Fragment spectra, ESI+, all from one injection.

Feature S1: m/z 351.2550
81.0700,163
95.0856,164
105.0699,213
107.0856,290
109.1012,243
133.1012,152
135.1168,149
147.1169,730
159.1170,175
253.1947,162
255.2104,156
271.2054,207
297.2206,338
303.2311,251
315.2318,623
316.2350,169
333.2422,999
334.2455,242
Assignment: Fragments: 333.2422 C21H33O3+, 315.2318 C21H31O2+, 303.2311 C20H31O2+, 297.2206 C21H29O+, 147.1169 C11H15+, 107.0856 C8H11+. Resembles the [M+H-H2O]+ spectrum of aphidicolin (CC1(CO)C(O)CCC2(C)C1CCC1CC3CC12CCC3(O)CO, m/z 321.2424); the precursor differs by +CH2O. Ion formula C21H35O4+. The link is tentative. RT = 3.9 min

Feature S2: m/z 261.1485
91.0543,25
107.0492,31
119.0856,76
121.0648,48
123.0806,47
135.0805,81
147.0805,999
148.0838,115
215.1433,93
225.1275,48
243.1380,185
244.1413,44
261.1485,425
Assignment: Main product ions: 243.1380 C16H19O2+, 147.0805 C10H11O+. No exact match. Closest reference: 5-Methylmellein, Cc1ccc(O)c2c1CC(C)OC2=O ([M+H]+ 193.0859), shifted by +68.0626 (+C5H8). So [M+H]+ of C16H20O3. The formula is firmer than the structure. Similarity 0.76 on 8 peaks. RT = 4.0 min

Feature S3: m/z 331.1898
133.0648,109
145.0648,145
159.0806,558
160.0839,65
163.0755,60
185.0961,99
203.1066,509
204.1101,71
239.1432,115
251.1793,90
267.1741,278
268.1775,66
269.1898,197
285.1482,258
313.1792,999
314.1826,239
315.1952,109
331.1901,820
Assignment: Peaks explained: 313.1792 C20H25O3+, 203.1066 C13H15O2+, 159.0806 C11H11O+. Composition C20H27O4+; not identified further. Class: Prenol lipids. RT = 4.0 min

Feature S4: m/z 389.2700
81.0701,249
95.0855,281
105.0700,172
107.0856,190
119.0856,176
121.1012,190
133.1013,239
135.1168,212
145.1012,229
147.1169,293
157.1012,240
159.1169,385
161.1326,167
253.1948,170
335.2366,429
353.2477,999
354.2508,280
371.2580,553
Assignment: Peaks explained: 371.2580 C24H35O3+, 353.2477 C24H33O2+, 335.2366 C24H31O+, 159.1169 C12H15+, 147.1169 C11H15+, 95.0855 C7H11+. Composition C24H37O4+; not identified further. RT = 4.0 min

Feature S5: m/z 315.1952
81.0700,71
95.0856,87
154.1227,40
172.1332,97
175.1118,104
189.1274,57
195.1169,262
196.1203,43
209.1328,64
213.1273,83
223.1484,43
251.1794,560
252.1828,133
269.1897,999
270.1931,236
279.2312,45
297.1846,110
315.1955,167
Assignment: Fragment formulas: 297.1846 C20H25O2+, 269.1897 C19H25O+, 251.1794 C19H23+, 195.1169 C15H15+. Composition C20H27O3+; not identified further. Class: Prenol lipids. RT = 4.0 min

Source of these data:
Organism or sample type: Rattus norvegicus
Acquired on: Q Exactive
Study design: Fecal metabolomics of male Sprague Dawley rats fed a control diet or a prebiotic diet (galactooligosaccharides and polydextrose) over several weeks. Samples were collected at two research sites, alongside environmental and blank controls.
Material: feces
Data set: ONR RatStudy
Accession: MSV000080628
